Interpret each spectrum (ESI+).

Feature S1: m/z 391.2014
strong (>30%): 70.0660 [C4H8N+] 118.0689 [C5H12NS+]
medium (5-30%): 61.0116 [C2H5S+] 72.0816 [C4H10N+] 83.0611 [C4H7N2+] 84.0451 [C4H6NO+] 86.0971 [C5H12N+] 149.0234 [C8H5O3+] 163.0903 [C6H15N2OS+] 183.1130 [C9H15N2O2+] 228.1344 [C10H18N3O3+ (loss of C6H13NO2S)] 229.1187 [C10H17N2O4+ (loss of C6H14N2OS)] 246.1268 [C10H20N3O2S+ (loss of C6H11NO3)] 246.1482 [C13H18N4O+•] 274.1221 [C11H20N3O3S+ (loss of C5H11NO2)] 391.2000 [precursor]
weak (<5%): 101.0716 374.1754 [C16H28N3O5S+ (loss of NH3)]
Result: C16H31N4O5S+; most likely C16H30N4O5S as [M+H]+. No structure assigned. CE 27.5.
Structure candidates for C16H30N4O5S [M+H]+, most likely first: 0.12 CNC(CCSC)C(=O)NC(CCC(N)=O)C(=O)NC(C(=O)O)C(C)C (in silico); 0.88 other

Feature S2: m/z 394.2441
strong (>30%): 69.0344 [C4H5O+] 69.0707 [C5H9+] 81.0707 [C6H9+] 85.0291 [C4H5O2+] 87.0083 [C3H3O3+] 95.0861 [C7H11+] 97.0290 [C5H5O2+] 105.0189 [C3H5O4+] 109.0289 [C6H5O2+] 127.0394 [C6H7O3+] 161.1327 [C12H17+] 179.1432 [C12H19O+]
medium (5-30%): 81.0343 [C5H5O+] 93.0705 [C7H9+] 145.0497 [C6H9O4+] 197.1537 [C12H21O2+ (loss of C6H15NO6)] 323.1486 366.1431
Result: C18H36NO8+; most likely C18H32O8 as [M+NH4]+. No structure assigned. CE 27.5.

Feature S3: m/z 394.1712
strong (>30%): 85.0291 [C4H5O2+] 99.0446 [C5H7O2+] 103.0396 [C4H7O3+] 127.0393 [C6H7O3+] 145.0497 [C6H9O4+]
medium (5-30%): 69.0344 [C4H5O+] 81.0343 [C5H5O+] 88.0763 [C4H10NO+] 97.0291 [C5H5O2+] 109.0290 [C6H5O2+] 120.0811 [C8H10N+] 136.0760 [C8H10NO+] 163.0605 [C6H11O5+] 187.0604 [C8H11O5+] 271.0818
weak (<5%): 53.0395 [C4H5+] 71.0499 [C4H7O+] 86.0972 [C5H12N+]
Result: The ion is C16H28NO10+. CE 27.5.

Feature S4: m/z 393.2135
strong (>30%): 72.0816 [C4H10N+] 120.0811 [C8H10N+]
medium (5-30%): 55.0551 [C4H7+] 175.1079 [C7H15N2O3+] 191.1180 [C11H15N2O+] 219.1130 [C12H15N2O2+ (loss of C7H14N2O3)]
weak (<5%): 85.0291 86.0971 98.9759
Result: C19H29N4O5+; most likely C19H28N4O5 as [M+H]+. No structure assigned. Class: Polypeptides. CE 27.5.

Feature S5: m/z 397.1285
strong (>30%): 167.0341 [C8H7O4+] 323.0552 [C18H11O6+ (loss of C4H10O)] 325.0708 [C18H13O6+ (loss of C4H8O)] 353.1023 [C20H17O6+ (loss of C2H4O)] 397.1285 [precursor]
medium (5-30%): 169.0500 [C8H9O4+] 201.0912 [C13H13O2+ (loss of C9H8O5)] 229.0861 [C14H13O3+ (loss of C8H8O4)] 310.0473 [C17H10O6+•] 337.0710 [C19H13O6+ (loss of C3H8O)] 338.0786 [C19H14O6+•]
weak (<5%): 139.0391 152.0107 153.0548 [C8H9O3+] 173.0601 [C11H9O2+] 297.0398 [C16H9O6+ (loss of C6H12O)] 312.0632 321.0760 [C19H13O5+ (loss of C3H8O2)]
Result: The ion is C22H21O7+. CE 27.5.

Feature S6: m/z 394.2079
strong (>30%): 69.0344 [C4H5O+] 69.0708 [C5H9+] 85.0292 [C4H5O2+] 87.0084 [C3H3O3+] 97.0290 [C5H5O2+] 105.0189 [C3H5O4+] 127.0393 [C6H7O3+] 145.0498 [C6H9O4+]
medium (5-30%): 53.0395 [C4H5+] 55.0552 [C4H7+] 61.0294 [C2H5O2+] 81.0343 [C5H5O+] 99.0446 [C5H7O2+] 109.0290 [C6H5O2+] 159.0294 [C6H7O5+] 231.0504 249.0603 [C9H13O8+ (loss of C8H19NO)] 366.1418
Result: C17H32NO9+; most likely C17H28O9 as [M+NH4]+. No structure assigned. CE 27.5.
Structure candidates for C17H28O9 [M+NH4]+, most likely first: 0.14 C=CCCCCCCOC1OC(COC(=O)CC(=O)O)C(O)C(O)C1O (in silico); 0.86 other

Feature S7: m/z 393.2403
strong (>30%): 57.0708 [C4H9+] 98.9847 [H4O4P+] 155.0105 [C3H8O5P+]
medium (5-30%): 55.0552 [C4H7+] 67.0551 [C5H7+] 69.0707 [C5H9+] 71.0863 [C5H11+] 81.0706 [C6H9+] 83.0863 [C6H11+] 85.1018 [C6H13+] 95.0861 [C7H11+] 97.1018 [C7H13+] 109.1018 [C8H13+] 239.2368 [C16H31O+ (loss of C3H7O5P)]
weak (<5%): 57.0344 [C3H5O+] 111.1172 123.1172 [C9H15+] 137.1327
Result: The ion is C19H38O6P+. Class: Glycerophospholipids. CE 27.5.
Structure candidates for C19H37O6P [M+H]+, most likely first: 0.30 CPA(16:0/0:0), CCCCCCCCCCCCCCCC(=O)OCC1COP(=O)(O)O1; 0.70 other

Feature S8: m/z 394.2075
strong (>30%): 69.0343 [C4H5O+] 69.0707 [C5H9+] 85.0290 [C4H5O2+] 87.0082 [C3H3O3+] 97.0290 [C5H5O2+] 105.0185 [C3H5O4+] 127.0391 [C6H7O3+]
medium (5-30%): 67.0549 [C5H7+] 81.0342 [C5H5O+] 81.0704 [C6H9+] 93.0703 [C7H9+] 95.0861 [C7H11+] 99.0443 [C5H7O2+] 109.0289 [C6H5O2+] 145.0494 [C6H9O4+] 161.1320 [C12H17+] 179.1428 [C12H19O+] 323.1498 [C17H23O6+ (loss of H9NO3)]
Result: C17H32NO9+; most likely C17H28O9 as [M+NH4]+. No structure assigned. CE 27.5.
Structure candidates for C17H28O9 [M+NH4]+, most likely first: 0.14 C=CCCCCCCOC1OC(COC(=O)CC(=O)O)C(O)C(O)C1O (in silico); 0.86 other

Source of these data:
Organism listed for the study: Juncus setchuensis
Acquired on: Q Exactive
Dataset: Reference metabolome of Juncus setchuensis, several tissues, redundant spectra removed
